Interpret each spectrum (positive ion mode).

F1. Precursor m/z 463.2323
85.0270 4
113.0224 5 C5H5O3+
131.0335 3
141.0175 32 C6H5O4+
149.0580 4
159.0284 5 C6H7O5+
163.0751 4
165.0885 4
175.0768 4
184.0733 6
189.0897 2
191.1059 45 C12H15O2+
192.1102 4
205.1217 38 C13H17O2+
206.1243 2
217.1214 16 C14H17O2+
218.1251 4
231.1374 3
245.1554 8
285.1869 4
287.2003 100 C19H27O2+ (loss of C6H8O6)
288.2048 25
289.2031 3
297.1808 3
367.1381 7 C18H23O8+ (loss of C7H12)
427.2125 3
445.2234 3
463.2321 50 C25H35O8+ precursor
Assignment: Composition C25H35O8+; not identified further. Confidence 0.97. Elutes at 5.8 min.

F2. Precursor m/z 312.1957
79.0517 4
82.0647 4 C5H8N+
85.0270 11
91.0519 7
93.0696 70 C7H9+
94.0723 4
95.0846 4 C7H11+
113.0593 4 C6H9O2+ (loss of C14H17N)
120.0848 4
121.1011 41 C9H13+ (loss of C11H13NO2)
122.1031 4
127.0420 5
129.0666 5
130.0652 21 C9H8N+ (loss of C11H18O2)
131.0688 4
133.0717 4
139.0451 4
157.0644 16 C11H9O+ (loss of C9H17NO)
172.0806 11
193.0993 7
195.0672 4
197.0820 5
212.9914 4
229.1023 5
233.1194 5
251.1263 7
259.1585 4
267.0500 4
271.0623 4
285.0760 5
286.9749 4
294.0443 7
300.1278 5
310.1491 4
310.2010 61
312.1962 100 C20H26NO2+ precursor
Assignment: Composition C20H26NO2+; not identified further. Confidence 0.90. Elutes at 3.5 min.

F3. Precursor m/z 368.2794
79.0546 2 C6H7+
80.9498 2
81.0713 2
82.9424 1
83.0483 2 C5H7O+
85.0280 19 C4H5O2+
86.0307 3
97.1013 2 C7H13+
103.0400 1
107.0876 2
115.0547 2 C9H7+
123.0784 2
124.0484 2
137.0950 4 C9H13O+
143.8833 2
144.1012 4 C7H14NO2+
145.1020 2
151.0767 1
154.0771 1
163.1499 2
174.9245 2
185.0709 2
189.1633 3 C14H21+ (loss of C7H17NO4)
199.0912 2
203.0296 2
206.1334 2
217.1555 2
228.0982 2
245.1406 2
253.2781 1
260.1361 2
282.1884 1
348.1951 2
349.1933 3
366.2411 2
368.2804 100 C21H38NO4+ precursor
Assignment: Composition C21H38NO4+; not identified further. Likely class: Fatty Acyls. Confidence 0.97. Elutes at 5.8 min.

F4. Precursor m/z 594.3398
86.0968 10 C5H12N+
101.0589 2
104.1068 15 C5H14NO+
105.1075 2
124.9976 12
126.0034 3
126.0215 2
153.0498 4
168.0672 3
184.0719 100 C5H15NO4P+
185.0789 5
217.0436 4
220.9364 3
222.0958 2
252.8539 3
257.9939 2
292.0822 2
292.9388 3
300.0650 2
330.9545 3
333.0862 2
349.9164 3
350.9880 2
353.2381 3
357.0664 3
414.8641 2
456.1716 3
503.9971 3
523.6396 7
574.3134 7
575.3162 5
576.3331 3
591.3087 2
592.3273 16
592.7577 3
594.3403 21 C28H53NO10P+ precursor
Assignment: Composition C28H53NO10P+; not identified further. Confidence 0.91. Elutes at 4.6 min.

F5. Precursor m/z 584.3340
83.0816 9
86.0965 22 C5H12N+
104.1070 31 C5H14NO+
105.0690 13 C8H9+
149.1311 9 C11H17+
158.9624 9
184.0746 100 C12H10NO+
185.0729 27
191.1815 9
212.9574 9
222.8767 12
258.0555 12
270.0794 9
273.1372 10
282.9087 11
303.1127 13 C17H20O3P+
309.1526 14
311.0388 9
321.1579 12
339.2040 10
343.2142 10
382.3163 11
409.2853 15 C24H42O3P+ (loss of C6H9NO5)
443.9457 10
526.2960 12
528.3059 11 C27H47NO7P+ (loss of C3H4O)
538.0031 9
566.2603 17
566.3293 27
567.3538 9
567.4055 10
568.3281 27
569.3467 18
570.3557 27
572.5186 10
584.3318 13 C30H51NO8P+ precursor
Assignment: Composition C30H51NO8P+; not identified further. Likely class: Glycerophospholipids. Confidence 0.91. Elutes at 6.1 min.

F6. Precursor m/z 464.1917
115.0530 5 C9H7+
137.0582 18
141.0696 4 C11H9+
143.0479 4 C10H7O+
171.0403 2
175.0774 3
203.0702 85 C12H11O3+
204.0735 8
288.1595 100 C17H22NO3+ (loss of C6H8O6)
289.1629 21
290.1707 3
308.1647 2
464.1924 46 C23H30NO9+ precursor
Assignment: C23H30NO9+; most likely C23H29NO9 as [M+H]+. No structure assigned. Likely class: Organooxygen compounds. Confidence 0.95. Elutes at 3.6 min.
Candidates for C23H29NO9 [M+H]+, with the chance of each: 21% COc1cc(C=CC=CC(=O)N2CCCCC2)ccc1OC1OC(C(=O)O)C(O)C(O)C1O (in silico) | 3% COc1ccc(C=CC=CC(=O)N2CCCCC2)cc1OC1OC(C(=O)O)C(O)C(O)C1O (in silico) | 76% something else

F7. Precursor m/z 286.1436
81.0681 2
84.0813 2
86.0965 3 C5H12N+
87.0963 1
95.0892 2
112.0751 6 C6H10NO+ (loss of C11H10O2)
115.0533 6 C9H7+ (loss of C8H13NO3)
126.0971 1
135.0440 15 C8H7O2+ (loss of C9H13NO)
143.0488 11 C10H7O+ (loss of C7H13NO2)
144.9558 2
147.1082 1
151.0992 4
159.0442 2 C10H7O2+ (loss of C7H13NO)
171.0425 8 C11H7O2+ (loss of C6H13NO)
173.0529 2
185.0855 1
198.9123 2
201.0545 52 C12H9O3+ (loss of C5H11N)
202.0563 2
203.0658 2
221.1836 4
240.1068 2
267.0361 1
268.2635 2
282.6952 2
286.1444 100 C17H20NO3+ precursor
Assignment: Piperine, O=C(C=CC=Cc1ccc2c(c1)OCO2)N1CCCCC1 or a close isomer (C17H19NO3, [M+H]+). Likely class: Benzodioxoles. Confidence 0.95. Elutes at 5.8 min.
Candidates for C17H19NO3 [M+H]+, with the chance of each: 45% Piperine, O=C(C=CC=Cc1ccc2c(c1)OCO2)N1CCCCC1 | 55% something else

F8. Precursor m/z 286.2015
80.9100 1
83.0851 2 C6H11+
85.0283 33 C4H5O2+
86.0315 3
97.0976 3
99.0432 1
113.0607 1
123.1203 1
125.1025 1
126.0989 1
144.1031 1
164.9790 1
166.9583 1
175.0364 1
175.1138 2
183.0119 1
184.0856 3
184.9681 3
185.9658 2
191.0122 1
193.9626 2
200.0979 1
212.0842 2
220.9050 1
225.1657 1
227.0205 1
227.0971 1
227.1262 11 C12H19O4+ (loss of C3H9N)
228.1362 1
229.1316 2
242.9793 2
260.1316 2
268.0664 1
269.2428 1
284.1333 2
286.2006 100 C15H28NO4+ precursor
Assignment: Composition C15H28NO4+; not identified further. Likely class: Fatty Acyls. Confidence 0.99. Elutes at 3.0 min.

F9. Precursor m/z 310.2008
77.0348 2
79.0488 3
80.9473 4
82.9446 4
85.0277 29 C4H5O2+
93.0688 12 C7H9+
97.0363 3
111.0781 3
121.0991 10
131.0863 2
144.1021 2 C7H14NO2+ (loss of C10H14O2)
152.0374 2
157.0521 6 C10H7NO+•
164.9236 4
176.0021 3
179.0314 4
181.0182 4
183.8752 4
189.1241 4
196.9951 5
197.1221 4
202.1078 5
219.0120 3
225.0609 5
235.0486 4
247.0387 2
251.1278 4 C14H19O4+ (loss of C3H9N)
252.1212 3 C13H18NO4+ (loss of C4H10)
260.0218 4
261.0976 3
274.0654 3
283.0277 2
300.1225 4
304.8882 7
307.8556 2
310.2019 100 C17H28NO4+ precursor
Assignment: [M+H]+ of CAR 10:3, C17H27NO4 (rule-based lipid annotation). Elutes at 3.4 min.

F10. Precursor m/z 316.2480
80.9478 4
85.0274 40 C4H5O2+
86.0300 2
95.0485 3 C6H7O+
123.0173 2
129.0816 2
144.1018 3 C7H14NO2+ (loss of C10H20O2)
148.0829 4
155.1445 8
160.9920 3
161.1279 3
164.9461 1
166.0774 2
173.1548 3
189.0942 3
191.9641 2
193.1368 3
198.0472 2
207.1266 5
223.1697 2
225.0478 4
227.0719 2
234.8194 2
239.1283 3
241.1261 2
248.9421 2
256.0926 3
257.1685 7
270.1331 2
275.2617 4
285.1279 4
300.0580 2
314.2236 2
316.2482 100 C17H34NO4+ precursor
Assignment: Composition C17H34NO4+; not identified further. Likely class: Fatty Acyls. Confidence 1.00. Elutes at 4.9 min.

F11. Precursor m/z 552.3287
86.0964 6 C5H12N+
99.0788 7
104.1060 25 C5H14NO+
115.9559 7
117.9564 6
120.0819 7
124.9995 13 C2H6O4P+
133.9691 5
141.0679 11 C4H14O3P+
166.0625 5 C5H13NO3P+
177.9875 7
181.1245 5
184.0728 99 C5H15NO4P+
185.0748 13
186.0768 10
195.1777 7
250.9087 6
278.1881 13
288.9854 5
320.9073 6
332.1343 6
451.9514 5
452.2367 20
454.2932 7
464.2356 5
477.9039 6
480.9695 6
516.3130 5
516.6284 5
526.9937 24
534.3143 23
535.3232 9
535.4958 6
537.4982 6
537.9994 9
552.3303 100 C26H51NO9P+ precursor
Assignment: Composition C26H51NO9P+; not identified further. Confidence 0.90. Elutes at 4.9 min.

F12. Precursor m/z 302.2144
81.0685 11
93.0697 11 C7H9+
95.0846 29 C7H11+
97.1009 10 C7H13+
99.0798 10 C6H11O+
104.1065 5 C5H14NO+ (loss of C11H18OS)
107.0853 15 C8H11+ (loss of C8H21NO2S)
109.1000 18 C8H13+ (loss of C8H19NO2S)
119.0863 6
123.1160 18 C9H15+ (loss of C7H17NO2S)
131.0028 6
133.1008 11 C10H13+ (loss of C6H19NO2S)
134.1024 11
135.1156 7 C10H15+ (loss of C6H17NO2S)
137.0962 7 C9H13O+ (loss of C7H19NOS)
147.1168 9 C11H15+ (loss of C5H17NO2S)
152.1183 5
155.1042 5
161.1315 5 C12H17+ (loss of C4H15NO2S)
163.1492 10
164.9382 4
165.1287 9
165.1637 71 C12H21+ (loss of C4H11NO2S)
166.1669 14
179.1785 6 C13H23+ (loss of C3H9NO2S)
184.0672 6
189.1619 42
207.1731 87 C14H23O+ (loss of C2H9NOS)
225.1856 17
261.8772 6
284.2009 6
285.1881 100 C16H29O2S+ (loss of NH3)
286.1930 14
287.1945 4
300.1523 9
302.2142 29 C16H32NO2S+ precursor
Assignment: Composition C16H32NO2S+; not identified further. Confidence 0.97. Elutes at 5.6 min.

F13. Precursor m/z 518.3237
167.0308 10
173.1292 10
184.0283 11 C8H9O3P+•
184.0730 100 C5H15NO4P+
210.0097 16
241.9025 11
247.9920 10
255.0503 14
279.1385 11
288.1511 12
311.8062 10
313.1172 11
315.9827 12
319.1490 7
321.2872 14
342.3146 10 C24H40N+ (loss of C2H9O7P)
360.9038 10
364.0417 7
405.8823 14
415.3402 10
422.1234 10
430.2227 8
444.1388 7
452.0428 8
453.9446 10
459.1719 10
462.2579 11
462.6991 19
462.9034 8
480.4938 7
486.2679 15
498.4849 11
506.1123 11
507.4873 8
508.0208 12
518.3297 25
Assignment: Lipid: LPC 18:3 (C26H48NO7P, [M+H]+). Elutes at 5.4 min.

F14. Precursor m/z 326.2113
79.0542 3 C6H7+
91.0538 3 C7H7+
93.0697 17 C7H9+
94.0743 2
95.0485 2 C6H7O+
95.0902 2
104.0587 1
105.0687 2 C8H9+
121.1023 2
128.0611 13 C10H8+•
129.0694 19 C10H9+ (loss of C11H19NO2)
138.1319 2
139.0095 1
140.0685 2
145.0602 2
155.0017 1
156.8599 2
157.0645 22 C11H9O+ (loss of C10H19NO)
158.0683 4
168.0804 1 C12H10N+ (loss of C9H18O2)
168.8334 1
172.9851 1
175.0725 8
176.0779 2
177.0729 2
184.1685 1 C11H22NO+ (loss of C10H6O)
204.0994 1
209.1383 1
240.8184 1
251.9841 1
266.8937 2
267.2672 1
306.1090 1
315.1265 1
324.1999 1
326.2111 100 C21H28NO2+ precursor
Assignment: Composition C21H28NO2+; not identified further. Confidence 1.00. Elutes at 3.3 min.

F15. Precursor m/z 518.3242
87.0422 3
104.1059 26 C5H14NO+
119.0499 3
124.9982 3
125.0706 3
160.0745 3 C10H10NO+
162.9474 3
164.9216 3
168.1253 3
184.0731 56 C5H15NO4P+
203.1020 3
228.0049 3 C8H7NO5P+
258.1131 3
269.0793 3
305.1757 3
314.1465 4
329.0624 3
335.2099 3
344.2029 3
367.2187 4
395.2254 7
396.1880 3
396.2343 4
413.2347 12
428.6831 4
431.2444 5
432.2535 5
449.2671 12 C25H40NO4P+•
476.2088 3
479.1501 3
485.2935 3
495.2612 8
500.3115 5 C26H47NO6P+ (loss of H2O)
507.4922 3
508.2505 3
518.3259 100 C26H49NO7P+ precursor
Assignment: Level 3: LPC 18:3 | C26H48NO7P | [M+H]+. Elutes at 5.5 min.

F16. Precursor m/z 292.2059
93.0692 7 C7H9+ (loss of C14H17N)
115.0536 2
121.0994 2
141.0694 100 C11H9+ (loss of C10H17N)
142.0736 10
170.0954 3
292.2066 79 C21H26N+ precursor
Assignment: Composition C21H26N+; not identified further. Confidence 1.00. Elutes at 5.1 min.

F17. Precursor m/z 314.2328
85.0274 47 C4H5O2+
86.0328 5
95.0839 8
104.1123 4
112.0756 4 C6H10NO+
123.1199 4
129.0674 4
143.0950 4
148.0771 4
149.0572 5
153.1247 11
156.9899 4
157.0503 5
160.9707 3
177.0486 3
181.0727 3
185.0759 4
186.0114 5
186.0916 3
188.0241 4
191.0866 5
193.0134 4
201.0321 3
202.0290 3
215.1163 4
230.1466 5
241.1277 4
255.1583 24 C14H23O4+ (loss of C3H9N)
269.1290 3
282.9359 3
287.1338 5
290.0528 3
292.0759 4
295.2216 4
312.2173 6
314.2321 100 C17H32NO4+ precursor
Assignment: Composition C17H32NO4+; not identified further. Likely class: Fatty Acyls. Confidence 0.97. Elutes at 4.3 min.

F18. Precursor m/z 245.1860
86.0958 100 C5H12N+ (loss of C7H13NO3)
87.0993 7
132.0998 5
199.1809 7
245.1866 68 C12H25N2O3+ precursor
Assignment: Neutral formula C12H24N2O3 ([M+H]+); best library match Leucylleucine, SMILES CC(C)CC(N)C(=O)NC(CC(C)C)C(=O)O. The isomer H-Leu-Ile-OH (CCC(C)C(NC(=O)C(N)CC(C)C)C(=O)O) fits about as well. Compound class: Carboxylic acids and derivatives. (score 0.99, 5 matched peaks). Elutes at 1.9 min.

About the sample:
Source: Homo sapiens
Instrument: maXis 4G
Preparation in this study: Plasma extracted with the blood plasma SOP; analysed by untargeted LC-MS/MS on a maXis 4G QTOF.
Clinical group: liver cirrhosis
Material: blood plasma
Study: Nobel twin study blood plasma
